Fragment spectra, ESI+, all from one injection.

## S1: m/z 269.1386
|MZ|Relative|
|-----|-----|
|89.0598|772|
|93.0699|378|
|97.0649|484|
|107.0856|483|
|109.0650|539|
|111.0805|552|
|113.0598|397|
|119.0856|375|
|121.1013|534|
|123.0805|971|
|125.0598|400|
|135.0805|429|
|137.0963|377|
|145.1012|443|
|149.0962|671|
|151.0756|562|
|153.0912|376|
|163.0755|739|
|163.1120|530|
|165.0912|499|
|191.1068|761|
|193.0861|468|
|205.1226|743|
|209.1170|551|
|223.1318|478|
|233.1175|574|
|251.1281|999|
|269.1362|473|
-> The ion is C14H21O5+. tR 342 s.
Peaks: 269.1362 = precursor; 251.1281 = C14H19O4+ (loss of H2O); 233.1175 = C14H17O3+ (loss of 2 H2O); 209.1170 = C12H17O3+ (loss of C2H4O2); 205.1226 = C13H17O2+ (loss of CH2O2 + H2O); 193.0861 = C11H13O3+ (loss of C3H8O2); 191.1068 = C12H15O2+ (loss of C2H6O3); 165.0912 = C10H13O2+ (loss of C4H8O3); 163.1120 = C11H15O+ (loss of C3H6O4); 163.0755 = C10H11O2+ (loss of C4H10O3); 153.0912 = C9H13O2+ (loss of C5H8O3); 151.0756 = C9H11O2+ (loss of C5H10O3); 149.0962 = C10H13O+ (loss of C4H8O4); 145.1012 = C11H13+ (loss of C3H8O5); 137.0963 = C9H13O+ (loss of C5H8O4); 135.0805 = C9H11O+ (loss of C5H10O4); 125.0598 = C7H9O2+ (loss of C7H12O3); 119.0856 = C9H11+ (loss of C5H10O5); 113.0598 = C6H9O2+ (loss of C8H12O3); 111.0805 = C7H11O+ (loss of C7H10O4); 109.0650 = C7H9O+ (loss of C7H12O4); 107.0856 = C8H11+ (loss of C6H10O5); 97.0649 = C6H9O+ (loss of C8H12O4); 93.0699 = C7H9+ (loss of C7H12O5); 89.0598 = C4H9O2+ (loss of C10H12O3)

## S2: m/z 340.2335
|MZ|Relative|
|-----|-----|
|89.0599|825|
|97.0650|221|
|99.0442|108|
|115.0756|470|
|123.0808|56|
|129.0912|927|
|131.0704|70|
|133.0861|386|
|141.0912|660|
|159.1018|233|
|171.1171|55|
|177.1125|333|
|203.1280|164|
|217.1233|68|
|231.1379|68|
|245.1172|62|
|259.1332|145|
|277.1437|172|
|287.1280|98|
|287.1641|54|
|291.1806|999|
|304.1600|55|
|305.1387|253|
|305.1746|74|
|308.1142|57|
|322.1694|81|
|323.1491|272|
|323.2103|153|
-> C15H34NO7+; most likely C15H30O7 as [M+NH4]+. No structure assigned. tR 345 s.
Peaks: 291.1806 = C14H27O6+ (loss of CH7NO); 177.1125 = C8H17O4+ (loss of C7H17NO3); 171.1171 = C13H15+ (loss of C2H19NO7); 159.1018 = C8H15O3+ (loss of C7H19NO4); 141.0912 = C8H13O2+ (loss of C7H21NO5); 133.0861 = C6H13O3+; 131.0704 = C6H11O3+; 129.0912 = C7H13O2+; 115.0756 = C6H11O2+; 99.0442 = C5H7O2+; 97.0650 = C6H9O+; 89.0599 = C4H9O2+

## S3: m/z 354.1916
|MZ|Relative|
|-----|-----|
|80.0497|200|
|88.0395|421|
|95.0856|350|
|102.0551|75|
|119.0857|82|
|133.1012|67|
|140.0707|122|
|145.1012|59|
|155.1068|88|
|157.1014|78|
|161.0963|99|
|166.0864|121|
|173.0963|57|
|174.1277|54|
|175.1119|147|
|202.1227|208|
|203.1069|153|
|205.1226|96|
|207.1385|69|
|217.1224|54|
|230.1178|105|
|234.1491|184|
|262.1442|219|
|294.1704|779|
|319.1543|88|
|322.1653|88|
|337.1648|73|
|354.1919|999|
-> The ion is C18H28NO6+. tR 347 s.
Peaks: 354.1919 = precursor; 337.1648 = C18H25O6+ (loss of NH3); 322.1653 = C17H24NO5+ (loss of CH4O); 319.1543 = C18H23O5+ (loss of H2O + NH3); 294.1704 = C16H24NO4+ (loss of C2H4O2); 262.1442 = C15H20NO3+ (loss of C3H8O3); 234.1491 = C14H20NO2+ (loss of C4H8O4); 217.1224 = C14H17O2+ (loss of C4H11NO4); 207.1385 = C13H19O2+ (loss of C5H9NO4); 205.1226 = C13H17O2+ (loss of C5H11NO4); 203.1069 = C13H15O2+ (loss of C5H13NO4); 202.1227 = C13H16NO+ (loss of C5H12O5); 175.1119 = C12H15O+ (loss of C6H13NO5); 174.1277 = C12H16N+ (loss of C6H12O6); 173.0963 = C12H13O+ (loss of C6H15NO5); 166.0864 = C9H12NO2+ (loss of C9H16O4); 161.0963 = C11H13O+ (loss of C7H15NO5); 157.1014 = C12H13+ (loss of C6H15NO6); 155.1068 = C9H15O2+ (loss of C9H13NO4); 145.1012 = C11H13+; 140.0707 = C7H10NO2+; 133.1012 = C10H13+; 119.0857 = C9H11+; 102.0551 = C4H8NO2+; 95.0856 = C7H11+; 88.0395 = C3H6NO2+; 80.0497 = C5H6N+

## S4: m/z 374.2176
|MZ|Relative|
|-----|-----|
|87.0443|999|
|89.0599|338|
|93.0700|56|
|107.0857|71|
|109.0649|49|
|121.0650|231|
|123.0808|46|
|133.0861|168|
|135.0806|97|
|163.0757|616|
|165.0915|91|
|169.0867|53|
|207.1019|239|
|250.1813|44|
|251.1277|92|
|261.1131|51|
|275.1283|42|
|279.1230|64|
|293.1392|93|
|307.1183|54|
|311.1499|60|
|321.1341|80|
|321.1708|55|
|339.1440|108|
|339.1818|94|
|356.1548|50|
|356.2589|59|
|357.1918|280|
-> C18H32NO7+; most likely C18H28O7 as [M+NH4]+. No structure assigned. tR 348 s.
Peaks: 357.1918 = C18H29O7+ (loss of NH3); 339.1818 = C18H27O6+ (loss of H2O + NH3); 321.1708 = C18H25O5+ (loss of 2 H2O + NH3); 311.1499 = C16H23O6+ (loss of C2H9NO); 293.1392 = C16H21O5+ (loss of C2H11NO2); 279.1230 = C15H19O5+ (loss of C3H13NO2); 275.1283 = C16H19O4+ (loss of C2H13NO3); 261.1131 = C15H17O4+ (loss of C3H15NO3); 250.1813 = C15H24NO2+ (loss of C3H8O5); 169.0867 = C9H13O3+; 165.0915 = C10H13O2+; 163.0757 = C10H11O2+; 135.0806 = C9H11O+; 133.0861 = C6H13O3+; 121.0650 = C8H9O+; 109.0649 = C7H9O+; 107.0857 = C8H11+; 93.0700 = C7H9+; 89.0599 = C4H9O2+; 87.0443 = C4H7O2+
Possible structures for C18H28O7 [M+NH4]+ (probability): CC(=O)c1ccc(OCCOCCOCCOCCOCCO)cc1 (in silico): 9%; c1ccc2c(c1)OCCOCCOCCOCCOCCOCCO2: 4%; other: 87%

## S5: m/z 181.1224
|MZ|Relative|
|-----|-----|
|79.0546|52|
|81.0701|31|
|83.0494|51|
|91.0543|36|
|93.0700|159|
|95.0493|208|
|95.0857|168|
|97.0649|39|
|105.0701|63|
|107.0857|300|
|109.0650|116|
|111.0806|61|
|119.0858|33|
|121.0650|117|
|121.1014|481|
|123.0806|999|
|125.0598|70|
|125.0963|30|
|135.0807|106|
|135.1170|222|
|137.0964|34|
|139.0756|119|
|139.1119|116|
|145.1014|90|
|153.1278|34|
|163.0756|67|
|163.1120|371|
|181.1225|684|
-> The ion is C11H17O2+. tR 349 s.
Peaks: 181.1225 = precursor; 163.1120 = C11H15O+ (loss of H2O); 145.1014 = C11H13+ (loss of 2 H2O); 139.1119 = C9H15O+ (loss of C2H2O); 139.0756 = C8H11O2+ (loss of C3H6); 135.1170 = C10H15+ (loss of CH2O2); 135.0807 = C9H11O+ (loss of C2H6O); 125.0598 = C7H9O2+ (loss of C4H8); 121.0650 = C8H9O+ (loss of C3H8O); 111.0806 = C7H11O+ (loss of C4H6O); 109.0650 = C7H9O+ (loss of C4H8O); 107.0857 = C8H11+ (loss of C3H6O2); 105.0701 = C8H9+ (loss of C3H8O2); 95.0857 = C7H11+ (loss of C4H6O2); 95.0493 = C6H7O+ (loss of C5H10O); 93.0700 = C7H9+ (loss of C4H8O2); 83.0494 = C5H7O+ (loss of C6H10O); 79.0546 = C6H7+ (loss of C5H10O2)

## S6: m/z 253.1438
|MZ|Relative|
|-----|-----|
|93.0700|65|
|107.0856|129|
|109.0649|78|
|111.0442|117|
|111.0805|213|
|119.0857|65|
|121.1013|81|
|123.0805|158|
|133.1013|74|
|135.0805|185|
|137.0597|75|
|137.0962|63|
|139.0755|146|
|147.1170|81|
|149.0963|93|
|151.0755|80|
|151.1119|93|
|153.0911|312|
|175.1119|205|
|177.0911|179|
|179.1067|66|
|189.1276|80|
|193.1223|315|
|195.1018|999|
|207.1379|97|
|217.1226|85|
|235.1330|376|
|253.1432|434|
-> The ion is C14H21O4+. tR 350 s.
Peaks: 253.1432 = precursor; 235.1330 = C14H19O3+ (loss of H2O); 217.1226 = C14H17O2+ (loss of 2 H2O); 207.1379 = C13H19O2+ (loss of CH2O2); 195.1018 = C11H15O3+ (loss of C3H6O); 193.1223 = C12H17O2+ (loss of C2H4O2); 189.1276 = C13H17O+ (loss of CH2O2 + H2O); 179.1067 = C11H15O2+ (loss of C3H6O2); 177.0911 = C11H13O2+ (loss of C3H8O2); 175.1119 = C12H15O+ (loss of C2H6O3); 153.0911 = C9H13O2+ (loss of C5H8O2); 151.1119 = C10H15O+ (loss of C4H6O3); 151.0755 = C9H11O2+ (loss of C5H10O2); 149.0963 = C10H13O+ (loss of C4H8O3); 147.1170 = C11H15+ (loss of C3H6O4); 139.0755 = C8H11O2+ (loss of C6H10O2); 137.0962 = C9H13O+ (loss of C5H8O3); 137.0597 = C8H9O2+ (loss of C6H12O2); 135.0805 = C9H11O+ (loss of C5H10O3); 133.1013 = C10H13+ (loss of C4H8O4); 119.0857 = C9H11+ (loss of C5H10O4); 111.0805 = C7H11O+ (loss of C7H10O3); 111.0442 = C6H7O2+ (loss of C8H14O2); 109.0649 = C7H9O+ (loss of C7H12O3); 107.0856 = C8H11+ (loss of C6H10O4); 93.0700 = C7H9+ (loss of C7H12O4)
Possible structures for C14H20O4 [M+H]+ (probability): 3,3,6,6,8,8-hexamethyl-4H-1,2-benzodioxine-5,7-dione, CC1(C)CC2=C(OO1)C(C)(C)C(=O)C(C)(C)C2=O: 6%; 9,9-dimethyl-8-(3-oxobutyl)-2-oxaspiro[4.4]nonane-1,7-dione, CC(=O)CCC1C(=O)CC2(CCOC2=O)C1(C)C: 5%; CC1CCC2CC(=O)OC3OC4(C)CCC1C23O4: 3%; other: 86%

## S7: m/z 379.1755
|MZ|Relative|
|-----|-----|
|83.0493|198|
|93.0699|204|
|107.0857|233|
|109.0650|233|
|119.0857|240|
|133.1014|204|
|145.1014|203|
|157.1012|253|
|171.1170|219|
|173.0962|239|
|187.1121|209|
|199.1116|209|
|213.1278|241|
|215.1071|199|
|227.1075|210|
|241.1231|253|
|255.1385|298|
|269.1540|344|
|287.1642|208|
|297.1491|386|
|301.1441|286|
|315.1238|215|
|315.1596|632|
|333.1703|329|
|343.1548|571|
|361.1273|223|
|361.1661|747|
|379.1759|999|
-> C20H27O7+; most likely C20H26O7 as [M+H]+. No structure assigned. tR 352 s.
Peaks: 379.1759 = precursor; 361.1661 = C20H25O6+ (loss of H2O); 343.1548 = C20H23O5+ (loss of 2 H2O); 333.1703 = C19H25O5+ (loss of CH2O2); 315.1596 = C19H23O4+ (loss of CH2O2 + H2O); 315.1238 = C18H19O5+ (loss of C2H8O2); 301.1441 = C18H21O4+ (loss of C2H6O3); 297.1491 = C19H21O3+ (loss of CH6O4); 287.1642 = C18H23O3+ (loss of C2H4O4); 269.1540 = C18H21O2+ (loss of C2H6O5); 255.1385 = C17H19O2+ (loss of C3H8O5); 241.1231 = C16H17O2+ (loss of C4H10O5); 227.1075 = C15H15O2+ (loss of C5H12O5); 215.1071 = C14H15O2+ (loss of C6H12O5); 213.1278 = C15H17O+ (loss of C5H10O6); 199.1116 = C14H15O+ (loss of C6H12O6); 187.1121 = C13H15O+ (loss of C7H12O6); 173.0962 = C12H13O+; 171.1170 = C13H15+; 157.1012 = C12H13+; 145.1014 = C11H13+; 133.1014 = C10H13+; 119.0857 = C9H11+; 109.0650 = C7H9O+; 107.0857 = C8H11+; 93.0699 = C7H9+; 83.0493 = C5H7O+

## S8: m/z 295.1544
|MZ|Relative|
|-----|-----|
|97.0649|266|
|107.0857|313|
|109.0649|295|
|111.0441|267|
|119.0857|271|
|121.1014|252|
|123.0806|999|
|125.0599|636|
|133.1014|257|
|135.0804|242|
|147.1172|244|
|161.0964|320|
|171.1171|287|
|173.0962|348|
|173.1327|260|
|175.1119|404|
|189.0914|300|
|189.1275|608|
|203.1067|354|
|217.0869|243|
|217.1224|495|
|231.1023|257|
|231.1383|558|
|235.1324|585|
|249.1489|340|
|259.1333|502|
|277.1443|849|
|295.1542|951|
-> C16H23O5+; most likely C16H22O5 as [M+H]+. No structure assigned. tR 353 s.
Peaks: 295.1542 = precursor; 277.1443 = C16H21O4+ (loss of H2O); 259.1333 = C16H19O3+ (loss of 2 H2O); 249.1489 = C15H21O3+ (loss of CH2O2); 235.1324 = C14H19O3+ (loss of C2H4O2); 231.1383 = C15H19O2+ (loss of CH2O2 + H2O); 231.1023 = C14H15O3+ (loss of C2H8O2); 217.1224 = C14H17O2+ (loss of C2H6O3); 217.0869 = C13H13O3+ (loss of C3H10O2); 203.1067 = C13H15O2+ (loss of C3H8O3); 189.1275 = C13H17O+ (loss of C3H6O4); 189.0914 = C12H13O2+ (loss of C4H10O3); 175.1119 = C12H15O+ (loss of C4H8O4); 173.1327 = C13H17+ (loss of C3H6O5); 173.0962 = C12H13O+ (loss of C4H10O4); 171.1171 = C13H15+ (loss of C3H8O5); 161.0964 = C11H13O+ (loss of C5H10O4); 147.1172 = C11H15+ (loss of C5H8O5); 135.0804 = C9H11O+ (loss of C7H12O4); 133.1014 = C10H13+ (loss of C6H10O5); 125.0599 = C7H9O2+ (loss of C9H14O3); 119.0857 = C9H11+ (loss of C7H12O5); 111.0441 = C6H7O2+ (loss of C10H16O3); 109.0649 = C7H9O+ (loss of C9H14O4); 107.0857 = C8H11+ (loss of C8H12O5); 97.0649 = C6H9O+ (loss of C10H14O4)

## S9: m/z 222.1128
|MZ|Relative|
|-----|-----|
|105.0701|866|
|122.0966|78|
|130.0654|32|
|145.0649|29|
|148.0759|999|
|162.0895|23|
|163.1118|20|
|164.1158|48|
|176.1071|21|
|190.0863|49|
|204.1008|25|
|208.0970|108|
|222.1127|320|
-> C12H16NO3+; most likely C12H15NO3 as [M+H]+. No structure assigned. Likely class: Fatty Acyls. tR 354 s.
Peaks: 222.1127 = precursor; 208.0970 = C11H14NO3+ (loss of CH2); 190.0863 = C11H12NO2+ (loss of CH4O); 148.0759 = C9H10NO+ (loss of C3H6O2); 122.0966 = C8H12N+ (loss of C4H4O3); 105.0701 = C8H9+ (loss of C4H7NO3)
Possible structures for C12H15NO3 [M+H]+ (probability): methyl 3-oxo-3-(2-phenylethylamino)propanoate, COC(=O)CC(=O)NCCc1ccccc1: 18%; O=C(O)CCC(=O)NCCc1ccccc1: 4%; other: 78%

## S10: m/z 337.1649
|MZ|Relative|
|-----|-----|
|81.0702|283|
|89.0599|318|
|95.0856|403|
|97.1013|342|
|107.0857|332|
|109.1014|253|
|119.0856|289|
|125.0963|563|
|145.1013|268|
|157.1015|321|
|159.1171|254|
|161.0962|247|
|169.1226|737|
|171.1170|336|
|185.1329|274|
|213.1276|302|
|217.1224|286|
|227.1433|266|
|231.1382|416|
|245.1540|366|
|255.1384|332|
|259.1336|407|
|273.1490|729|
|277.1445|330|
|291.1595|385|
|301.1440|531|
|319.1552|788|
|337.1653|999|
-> The ion is C18H25O6+. tR 355 s.
Peaks: 337.1653 = precursor; 319.1552 = C18H23O5+ (loss of H2O); 301.1440 = C18H21O4+ (loss of 2 H2O); 291.1595 = C17H23O4+ (loss of CH2O2); 277.1445 = C16H21O4+ (loss of C2H4O2); 273.1490 = C17H21O3+ (loss of CH2O2 + H2O); 259.1336 = C16H19O3+ (loss of C2H6O3); 255.1384 = C17H19O2+ (loss of CH6O4); 245.1540 = C16H21O2+ (loss of C2H4O4); 231.1382 = C15H19O2+ (loss of C3H6O4); 227.1433 = C16H19O+ (loss of C2H6O5); 217.1224 = C14H17O2+ (loss of C4H8O4); 213.1276 = C15H17O+ (loss of C3H8O5); 185.1329 = C14H17+ (loss of C4H8O6); 171.1170 = C13H15+ (loss of C5H10O6); 169.1226 = C10H17O2+ (loss of C8H8O4); 161.0962 = C11H13O+ (loss of C7H12O5); 159.1171 = C12H15+ (loss of C6H10O6); 157.1015 = C12H13+ (loss of C6H12O6); 145.1013 = C11H13+ (loss of C7H12O6); 125.0963 = C8H13O+; 119.0856 = C9H11+; 109.1014 = C8H13+; 107.0857 = C8H11+; 97.1013 = C7H13+; 95.0856 = C7H11+; 89.0599 = C4H9O2+; 81.0702 = C6H9+

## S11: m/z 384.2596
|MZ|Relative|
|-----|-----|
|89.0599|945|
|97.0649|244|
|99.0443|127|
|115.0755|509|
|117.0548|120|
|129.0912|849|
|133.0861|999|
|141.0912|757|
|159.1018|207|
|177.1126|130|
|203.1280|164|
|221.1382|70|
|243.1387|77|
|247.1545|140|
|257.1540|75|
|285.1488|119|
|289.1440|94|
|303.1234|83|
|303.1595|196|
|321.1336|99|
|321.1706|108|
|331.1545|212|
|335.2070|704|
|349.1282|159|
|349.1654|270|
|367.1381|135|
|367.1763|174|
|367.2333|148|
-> C17H38NO8+; most likely C17H34O8 as [M+NH4]+. No structure assigned. tR 355 s.
Peaks: 367.2333 = C17H35O8+ (loss of NH3); 335.2070 = C16H31O7+ (loss of CH7NO); 221.1382 = C10H21O5+ (loss of C7H17NO3); 203.1280 = C10H19O4+ (loss of C7H19NO4); 177.1126 = C8H17O4+; 159.1018 = C8H15O3+; 141.0912 = C8H13O2+; 133.0861 = C6H13O3+; 129.0912 = C7H13O2+; 117.0548 = C5H9O3+; 115.0755 = C6H11O2+; 99.0443 = C5H7O2+; 97.0649 = C6H9O+; 89.0599 = C4H9O2+

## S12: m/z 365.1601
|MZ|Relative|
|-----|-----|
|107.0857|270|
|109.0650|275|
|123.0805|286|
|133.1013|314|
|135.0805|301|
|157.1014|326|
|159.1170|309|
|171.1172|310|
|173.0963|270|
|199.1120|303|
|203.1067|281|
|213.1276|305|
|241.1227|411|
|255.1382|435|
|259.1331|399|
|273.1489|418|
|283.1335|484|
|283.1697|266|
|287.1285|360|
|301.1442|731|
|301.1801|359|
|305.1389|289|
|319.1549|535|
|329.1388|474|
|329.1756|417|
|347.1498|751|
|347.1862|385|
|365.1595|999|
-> C19H25O7+; most likely C19H24O7 as [M+H]+. No structure assigned. tR 356 s.
Peaks: 365.1595 = precursor; 347.1498 = C19H23O6+ (loss of H2O); 329.1388 = C19H21O5+ (loss of 2 H2O); 319.1549 = C18H23O5+ (loss of CH2O2); 305.1389 = C17H21O5+ (loss of C2H4O2); 301.1442 = C18H21O4+ (loss of CH2O2 + H2O); 287.1285 = C17H19O4+ (loss of C2H6O3); 283.1335 = C18H19O3+ (loss of CH6O4); 273.1489 = C17H21O3+ (loss of C2H4O4); 259.1331 = C16H19O3+ (loss of C3H6O4); 255.1382 = C17H19O2+ (loss of C2H6O5); 241.1227 = C16H17O2+ (loss of C3H8O5); 213.1276 = C15H17O+ (loss of C4H8O6); 203.1067 = C13H15O2+ (loss of C6H10O5); 199.1120 = C14H15O+ (loss of C5H10O6); 173.0963 = C12H13O+ (loss of C7H12O6); 171.1172 = C13H15+ (loss of C6H10O7); 159.1170 = C12H15+; 157.1014 = C12H13+; 135.0805 = C9H11O+; 133.1013 = C10H13+; 109.0650 = C7H9O+; 107.0857 = C8H11+

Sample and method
Source given for the study: environmental samples
Mass spectrometer: Q Exactive
Run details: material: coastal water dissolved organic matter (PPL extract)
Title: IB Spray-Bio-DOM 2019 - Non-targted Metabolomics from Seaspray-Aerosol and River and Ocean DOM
